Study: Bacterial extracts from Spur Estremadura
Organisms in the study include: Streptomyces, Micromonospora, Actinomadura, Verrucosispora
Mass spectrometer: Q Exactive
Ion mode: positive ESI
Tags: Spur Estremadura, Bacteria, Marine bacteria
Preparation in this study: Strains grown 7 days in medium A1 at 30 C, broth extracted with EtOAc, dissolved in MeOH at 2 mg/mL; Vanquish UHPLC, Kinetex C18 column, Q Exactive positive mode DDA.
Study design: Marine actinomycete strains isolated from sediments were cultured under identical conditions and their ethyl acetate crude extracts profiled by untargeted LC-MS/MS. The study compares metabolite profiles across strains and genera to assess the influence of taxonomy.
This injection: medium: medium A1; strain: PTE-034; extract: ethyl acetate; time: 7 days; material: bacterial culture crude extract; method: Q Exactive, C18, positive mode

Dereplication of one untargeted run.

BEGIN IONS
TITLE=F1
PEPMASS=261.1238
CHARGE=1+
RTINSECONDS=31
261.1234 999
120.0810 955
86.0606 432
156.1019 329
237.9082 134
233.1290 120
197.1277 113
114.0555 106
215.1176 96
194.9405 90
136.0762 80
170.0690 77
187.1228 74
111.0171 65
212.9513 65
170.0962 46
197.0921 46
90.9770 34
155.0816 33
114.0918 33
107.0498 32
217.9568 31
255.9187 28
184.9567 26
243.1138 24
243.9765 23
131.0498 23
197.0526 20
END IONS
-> Ion C14H17N2O3+, likely [M+H]+ of C14H16N2O3; structure open. Confidence 0.96.
Possible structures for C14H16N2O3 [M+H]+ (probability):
- 19% cyclo(-L-Phe-D-6-Hyp), O=C1C(Cc2ccccc2)N=C(O)C2(O)CCCN12
- 19% cyclo(Phe-4-Hyp), O=C1C(Cc2ccccc2)N=C(O)C2CC(O)CN12
- 3% 3S-hydroxylcyclo(S-Pro-S-Phe), O=C1NC(Cc2ccccc2)C(=O)N2C(O)CCC12
- 59% none of these
Peaks:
- 261.1234: C14H17N2O3+ precursor
- 233.1290: C13H17N2O2+ loss of CO
- 215.1176: C13H15N2O+ loss of CH2O2
- 197.0921: C9H13N2O3+ loss of C5H4
- 187.1228: C12H15N2+ loss of C2H2O3
- 170.0962: C12H12N+ loss of C2H5NO3
- 156.1019: C8H14NO2+
- 136.0762: C8H10NO+
- 120.0810: C8H10N+
- 114.0555: C5H8NO2+
- 86.0606: C4H8NO+

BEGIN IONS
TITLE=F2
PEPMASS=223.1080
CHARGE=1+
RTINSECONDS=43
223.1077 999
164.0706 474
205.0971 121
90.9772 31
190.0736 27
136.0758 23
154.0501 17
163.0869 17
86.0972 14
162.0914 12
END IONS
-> Ion C11H15N2O3+, likely [M+H]+ of C11H14N2O3; structure open. Confidence 0.93.
Peaks:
- 223.1077: C11H15N2O3+ precursor
- 205.0971: C11H13N2O2+ loss of H2O
- 164.0706: C9H10NO2+ loss of C2H5NO
- 136.0758: C8H10NO+ loss of C3H5NO2

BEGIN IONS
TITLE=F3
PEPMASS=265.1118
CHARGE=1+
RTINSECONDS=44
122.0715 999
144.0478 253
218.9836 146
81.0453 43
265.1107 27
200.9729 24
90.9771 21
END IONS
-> Ion formula C12H17N4OS+; adduct and structure open. Confidence 1.00.
Peaks:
- 265.1107: C12H17N4OS+ precursor
- 144.0478: C6H10NOS+
- 122.0715: C6H8N3+
- 81.0453: C4H5N2+

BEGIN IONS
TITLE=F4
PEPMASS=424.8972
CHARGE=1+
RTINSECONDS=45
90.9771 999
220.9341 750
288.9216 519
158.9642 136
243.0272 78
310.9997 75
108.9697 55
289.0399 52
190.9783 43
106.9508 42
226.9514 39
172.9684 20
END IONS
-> No confident match or formula.

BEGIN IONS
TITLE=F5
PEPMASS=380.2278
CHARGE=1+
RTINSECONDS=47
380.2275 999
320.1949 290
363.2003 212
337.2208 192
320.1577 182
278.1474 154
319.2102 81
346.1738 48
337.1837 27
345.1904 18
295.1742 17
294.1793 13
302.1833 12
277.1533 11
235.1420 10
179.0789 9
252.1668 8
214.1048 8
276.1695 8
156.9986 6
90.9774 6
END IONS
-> Ion C16H31N5NaO4+, likely [M+Na]+ of C16H31N5O4; structure open. Confidence 0.92.
Peaks:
- 380.2275: C16H31N5NaO4+ precursor
- 363.2003: C16H28N4NaO4+ loss of NH3
- 337.2208: C15H30N4NaO3+ loss of HNCO
- 337.1837: C14H26N4NaO4+ loss of C2H5N
- 320.1949: C15H27N3NaO3+ loss of CH4N2O
- 320.1577: C14H23N3NaO4+ loss of C2H8N2
- 319.2102: C15H28N4NaO2+ loss of CH3NO2
- 295.1742: C12H24N4NaO3+ loss of C4H7NO
- 294.1793: C13H25N3NaO3+ loss of C3H6N2O
- 278.1474: C12H21N3NaO3+

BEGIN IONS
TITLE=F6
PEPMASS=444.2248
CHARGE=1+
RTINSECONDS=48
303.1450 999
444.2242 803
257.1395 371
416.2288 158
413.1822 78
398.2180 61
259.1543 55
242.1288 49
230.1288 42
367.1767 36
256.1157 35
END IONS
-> Ion C22H30N5O5+, likely [M+H]+ of C22H29N5O5; structure open. Confidence 0.95.
Possible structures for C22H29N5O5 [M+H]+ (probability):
- 48% Myxarylin, CNC1Cc2ccc(O)c(c2)-n2cncc2CC(C(=O)O)NC(=O)C(CC(C)C)NC1=O
- 15% CNC1Cc2ccc(O)c(c2)-n2cnc(c2)CC(C(=O)O)NC(=O)C(CC(C)C)NC1=O
- 37% none of these
Peaks:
- 444.2242: C22H30N5O5+ precursor
- 416.2288: C21H30N5O4+ loss of CO
- 413.1822: C21H25N4O5+ loss of CH5N
- 398.2180: C21H28N5O3+ loss of CH2O2
- 303.1450: C15H19N4O3+
- 242.1288: C14H16N3O+
- 230.1288: C13H16N3O+

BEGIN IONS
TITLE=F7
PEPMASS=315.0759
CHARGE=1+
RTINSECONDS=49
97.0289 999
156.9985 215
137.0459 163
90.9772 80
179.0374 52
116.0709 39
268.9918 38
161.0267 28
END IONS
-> Ion formula C11H15N4O5S+; adduct and structure open. Confidence 0.96.
Peaks:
- 179.0374: C6H11O4S+
- 137.0459: C5H5N4O+
- 97.0289: C5H5O2+

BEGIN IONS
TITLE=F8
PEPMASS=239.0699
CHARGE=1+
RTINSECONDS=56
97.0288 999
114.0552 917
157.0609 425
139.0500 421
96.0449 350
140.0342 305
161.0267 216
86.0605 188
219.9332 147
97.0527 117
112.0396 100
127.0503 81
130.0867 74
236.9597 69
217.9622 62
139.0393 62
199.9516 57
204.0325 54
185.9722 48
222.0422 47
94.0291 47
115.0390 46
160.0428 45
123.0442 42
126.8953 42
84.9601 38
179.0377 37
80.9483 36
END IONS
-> Ion formula C7H15N2O5S+; adduct and structure open. Confidence 0.94.
Peaks:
- 222.0422: C7H12NO5S+ loss of NH3
- 204.0325: C7H10NO4S+ loss of H2O + NH3
- 161.0267: C6H9O3S+ loss of CH6N2O2
- 160.0428: C6H10NO2S+ loss of CH5NO3
- 157.0609: C6H9N2O3+ loss of CH6O2S
- 140.0342: C6H6NO3+ loss of CH9NO2S
- 139.0500: C6H7N2O2+
- 139.0393: C7H7O3+
- 130.0867: C6H12NO2+
- 127.0503: C5H7N2O2+
- 123.0442: C7H7O2+
- 115.0390: C5H7O3+
- 114.0552: C5H8NO2+
- 112.0396: C5H6NO2+
- 97.0288: C5H5O2+
- 96.0449: C5H6NO+
- 94.0291: C5H4NO+
- 86.0605: C4H8NO+

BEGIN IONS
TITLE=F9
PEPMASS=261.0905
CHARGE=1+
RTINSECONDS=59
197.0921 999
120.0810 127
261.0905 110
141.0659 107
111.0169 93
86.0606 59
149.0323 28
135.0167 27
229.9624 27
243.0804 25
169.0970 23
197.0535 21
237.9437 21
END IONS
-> Ion C10H17N2O4S+, likely [M+H]+ of C10H16N2O4S; structure open. Likely class: Carboxylic acids and derivatives. Confidence 0.98.
Peaks:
- 261.0905: C10H17N2O4S+ precursor
- 197.0921: C9H13N2O3+ loss of CH4OS
- 141.0659: C6H9N2O2+
- 120.0810: C8H10N+
- 86.0606: C4H8NO+

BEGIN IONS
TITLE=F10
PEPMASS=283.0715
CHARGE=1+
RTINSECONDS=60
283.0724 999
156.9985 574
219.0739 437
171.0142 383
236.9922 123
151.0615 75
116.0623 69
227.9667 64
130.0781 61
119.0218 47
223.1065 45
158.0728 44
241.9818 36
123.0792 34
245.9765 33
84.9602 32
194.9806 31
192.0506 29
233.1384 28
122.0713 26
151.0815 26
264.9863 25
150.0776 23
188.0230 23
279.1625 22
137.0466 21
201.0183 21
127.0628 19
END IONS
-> Ion C10H16N2NaO4S+, likely [M+Na]+ of C10H16N2O4S; structure open. Likely class: Carboxylic acids and derivatives. Another ion of the same compound would help confirm this. Confidence 0.91.
Peaks:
- 283.0724: C10H16N2NaO4S+ precursor
- 223.1065: C9H16N2NaO3+ loss of COS
- 219.0739: C9H12N2NaO3+ loss of CH4OS
- 130.0781: C10H10+•
- 123.0792: C6H12NaO+
- 119.0218: C4H4N2NaO+
- 116.0623: C9H8+•

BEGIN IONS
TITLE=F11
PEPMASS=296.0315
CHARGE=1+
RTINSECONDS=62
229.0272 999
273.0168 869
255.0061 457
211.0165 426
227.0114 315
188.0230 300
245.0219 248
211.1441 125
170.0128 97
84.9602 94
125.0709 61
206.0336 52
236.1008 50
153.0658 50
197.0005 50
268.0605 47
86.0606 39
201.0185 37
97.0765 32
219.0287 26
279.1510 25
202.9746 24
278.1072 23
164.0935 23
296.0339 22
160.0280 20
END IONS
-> Unknown.

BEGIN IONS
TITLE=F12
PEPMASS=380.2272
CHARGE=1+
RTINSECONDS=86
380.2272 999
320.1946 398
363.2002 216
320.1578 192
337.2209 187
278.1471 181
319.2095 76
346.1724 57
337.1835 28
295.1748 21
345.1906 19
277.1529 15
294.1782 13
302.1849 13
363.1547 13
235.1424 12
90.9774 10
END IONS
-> Ion C16H31N5NaO4+, likely [M+Na]+ of C16H31N5O4; structure open. Confidence 0.92.
Peaks:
- 380.2272: C16H31N5NaO4+ precursor
- 363.2002: C16H28N4NaO4+ loss of NH3
- 337.2209: C15H30N4NaO3+ loss of HNCO
- 337.1835: C14H26N4NaO4+ loss of C2H5N
- 320.1946: C15H27N3NaO3+ loss of CH4N2O
- 320.1578: C14H23N3NaO4+ loss of C2H8N2
- 319.2095: C15H28N4NaO2+ loss of CH3NO2
- 295.1748: C12H24N4NaO3+ loss of C4H7NO
- 278.1471: C12H21N3NaO3+

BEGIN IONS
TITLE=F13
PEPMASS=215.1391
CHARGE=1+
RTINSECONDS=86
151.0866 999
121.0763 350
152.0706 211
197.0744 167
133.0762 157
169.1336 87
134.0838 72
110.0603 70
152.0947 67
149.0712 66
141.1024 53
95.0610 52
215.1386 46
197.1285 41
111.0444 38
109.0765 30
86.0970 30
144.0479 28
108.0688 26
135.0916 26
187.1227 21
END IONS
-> Ion C10H19N2O3+, likely [M+H]+ of C10H18N2O3; structure open. Confidence 0.77.
Peaks:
- 215.1386: C10H19N2O3+ precursor
- 197.1285: C10H17N2O2+ loss of H2O
- 169.1336: C9H17N2O+ loss of CH2O2
- 152.0706: C8H10NO2+ loss of C2H9NO
- 151.0866: C8H11N2O+ loss of C2H8O2
- 149.0712: C8H9N2O+ loss of C2H10O2
- 141.1024: C7H13N2O+ loss of C3H6O2
- 133.0762: C8H9N2+ loss of C2H10O3
- 121.0763: C7H9N2+ loss of C3H10O3
- 110.0603: C6H8NO+
- 95.0610: C5H7N2+

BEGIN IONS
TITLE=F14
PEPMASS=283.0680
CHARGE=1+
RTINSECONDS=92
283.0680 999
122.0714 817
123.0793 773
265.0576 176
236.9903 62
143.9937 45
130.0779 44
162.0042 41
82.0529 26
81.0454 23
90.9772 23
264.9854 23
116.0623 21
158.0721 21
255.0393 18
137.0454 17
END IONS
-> Ion C11H15N4OS2+, likely [M+H]+ of C11H14N4OS2; structure open. Confidence 0.91.
Possible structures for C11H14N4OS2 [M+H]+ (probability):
- 23% Cc1ncc(Cn2c(C)c(CO)sc2=S)c(N)n1 (in silico)
- 77% none of these
Peaks:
- 283.0680: C11H15N4OS2+ precursor
- 265.0576: C11H13N4S2+ loss of H2O
- 162.0042: C5H8NOS2+
- 143.9937: C5H6NS2+
- 123.0793: C6H9N3+•
- 122.0714: C6H8N3+

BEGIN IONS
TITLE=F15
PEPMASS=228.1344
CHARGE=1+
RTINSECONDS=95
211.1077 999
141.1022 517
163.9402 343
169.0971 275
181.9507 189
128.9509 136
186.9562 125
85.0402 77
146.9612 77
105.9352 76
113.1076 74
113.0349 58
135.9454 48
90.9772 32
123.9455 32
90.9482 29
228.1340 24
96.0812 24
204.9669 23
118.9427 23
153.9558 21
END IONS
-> Ion C10H18N3O3+, likely [M+H]+ of C10H17N3O3; structure open. Likely class: Carboxylic acids and derivatives. Confidence 0.96.
Possible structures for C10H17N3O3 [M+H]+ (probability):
- 22% CC(C)CC1NC(=O)C(CC(N)=O)NC1=O
- 9% Cordycedipeptide A, CCC(C)C1NC(=O)C(CC(N)=O)NC1=O
- 69% none of these
Peaks:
- 228.1340: C10H18N3O3+ precursor
- 211.1077: C10H15N2O3+ loss of NH3
- 169.0971: C8H13N2O2+ loss of C2H5NO
- 141.1022: C7H13N2O+ loss of C3H5NO2
- 113.1076: C6H13N2+
- 113.0349: C4H5N2O2+
- 85.0402: C3H5N2O+

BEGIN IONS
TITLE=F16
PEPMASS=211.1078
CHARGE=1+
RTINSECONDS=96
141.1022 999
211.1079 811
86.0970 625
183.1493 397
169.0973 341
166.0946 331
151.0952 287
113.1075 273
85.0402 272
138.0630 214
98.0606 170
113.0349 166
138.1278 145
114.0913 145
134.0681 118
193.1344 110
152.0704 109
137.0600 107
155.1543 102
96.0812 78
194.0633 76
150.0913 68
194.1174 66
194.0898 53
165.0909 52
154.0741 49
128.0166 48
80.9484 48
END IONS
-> Ion formula C10H15N2O3+; adduct and structure open. Likely class: Carboxylic acids and derivatives. Confidence 0.97.
Peaks:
- 211.1079: C10H15N2O3+ precursor
- 169.0973: C8H13N2O2+ loss of C2H2O
- 152.0704: C8H10NO2+ loss of C2H5NO
- 150.0913: C9H12NO+ loss of CH3NO2
- 141.1022: C7H13N2O+ loss of C3H2O2
- 137.0600: C8H9O2+ loss of C2H6N2O
- 114.0913: C6H12NO+ loss of C4H3NO2
- 113.1075: C6H13N2+ loss of C4H2O3
- 113.0349: C4H5N2O2+ loss of C6H10O
- 98.0606: C5H8NO+
- 96.0812: C6H10N+
- 86.0970: C5H12N+
- 85.0402: C3H5N2O+

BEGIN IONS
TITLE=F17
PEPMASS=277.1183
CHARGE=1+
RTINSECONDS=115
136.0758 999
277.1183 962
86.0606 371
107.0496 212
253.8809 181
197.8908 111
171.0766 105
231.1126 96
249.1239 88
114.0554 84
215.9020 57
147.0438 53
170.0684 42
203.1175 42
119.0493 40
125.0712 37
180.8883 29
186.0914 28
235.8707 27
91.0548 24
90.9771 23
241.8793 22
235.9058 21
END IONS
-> Ion formula C14H17N2O4+; adduct and structure open. Likely class: Carboxylic acids and derivatives. Confidence 1.00.
Peaks:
- 277.1183: C14H17N2O4+ precursor
- 249.1239: C13H17N2O3+ loss of CO
- 231.1126: C13H15N2O2+ loss of CH2O2
- 203.1175: C12H15N2O+ loss of C2H2O3
- 171.0766: C7H11N2O3+
- 147.0438: C9H7O2+
- 136.0758: C8H10NO+
- 114.0554: C5H8NO2+
- 107.0496: C7H7O+
- 86.0606: C4H8NO+

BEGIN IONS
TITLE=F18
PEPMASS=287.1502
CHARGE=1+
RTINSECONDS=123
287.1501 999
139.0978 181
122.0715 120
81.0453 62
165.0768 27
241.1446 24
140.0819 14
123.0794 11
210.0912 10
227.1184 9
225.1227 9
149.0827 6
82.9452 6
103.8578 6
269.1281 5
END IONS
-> Ion C15H19N4O2+, likely [M+H]+ of C15H18N4O2; structure open. Confidence 0.95.
Possible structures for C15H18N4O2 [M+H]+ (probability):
- 23% Cc1ncc(CNC(=O)C(O)Cc2ccccc2)c(N)n1 (in silico)
- 77% none of these
Peaks:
- 287.1501: C15H19N4O2+ precursor
- 241.1446: C14H17N4+ loss of CH2O2
- 227.1184: C14H15N2O+ loss of CH4N2O
- 210.0912: C14H12NO+ loss of CH7N3O
- 165.0768: C7H9N4O+
- 140.0819: C6H10N3O+
- 139.0978: C6H11N4+
- 122.0715: C6H8N3+
- 81.0453: C4H5N2+

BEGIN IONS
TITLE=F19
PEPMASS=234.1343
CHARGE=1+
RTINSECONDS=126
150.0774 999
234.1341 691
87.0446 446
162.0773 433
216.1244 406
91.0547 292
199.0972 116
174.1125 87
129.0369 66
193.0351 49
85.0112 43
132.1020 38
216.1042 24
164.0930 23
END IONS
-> Ion C11H16N5O+, likely [M+H]+ of C11H15N5O; structure open. Confidence 0.93.
Possible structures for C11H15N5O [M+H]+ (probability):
- 30% 2-methyl-4-[(9-methylpurin-6-yl)amino]but-2-en-1-ol, CC(=CCNc1ncnc2c1ncn2C)CO
- 4% 2-methyl-4-[(7-methylpurin-6-yl)amino]but-2-en-1-ol, CC(=CCNc1ncnc2ncn(C)c12)CO
- 4% CC(=CCNc1ncn(C)c2ncnc1-2)CO (in silico)
- 3% CC(=CCN(C)c1ncnc2nc[nH]c12)CO (in silico)
- 59% none of these
Peaks:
- 234.1341: C11H16N5O+ precursor
- 216.1244: C11H14N5+ loss of H2O
- 199.0972: C11H11N4+ loss of H2O + NH3
- 162.0773: C7H8N5+ loss of C4H8O
- 150.0774: C6H8N5+ loss of C5H8O
- 91.0547: C7H7+

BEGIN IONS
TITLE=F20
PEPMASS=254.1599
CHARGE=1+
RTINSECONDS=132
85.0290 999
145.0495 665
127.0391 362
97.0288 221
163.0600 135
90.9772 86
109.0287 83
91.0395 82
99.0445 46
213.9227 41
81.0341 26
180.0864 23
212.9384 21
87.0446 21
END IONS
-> Ion C10H24NO6+, likely [M+NH4]+ of C10H20O6; structure open. Confidence 0.99.
Possible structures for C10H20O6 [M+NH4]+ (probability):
- 15% Butyl-a-glucopyranoside, CCCCOC1OC(CO)C(O)C(O)C1O
- 9% 2-butan-2-yloxy-6-(hydroxymethyl)oxane-3,4,5-triol, CCC(C)OC1OC(CO)C(O)C(O)C1O
- 7% 2-(hydroxymethyl)-6-(2-methylpropoxy)oxane-3,4,5-triol, CC(C)COC1OC(CO)C(O)C(O)C1O
- 3% n-butyl-beta-d-fructopyranoside, CCCCOC1(CO)OCC(O)C(O)C1O
- 66% none of these
Peaks:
- 127.0391: C6H7O3+
- 109.0287: C6H5O2+
- 99.0445: C5H7O2+
- 97.0288: C5H5O2+
- 91.0395: C3H7O3+
- 85.0290: C4H5O2+
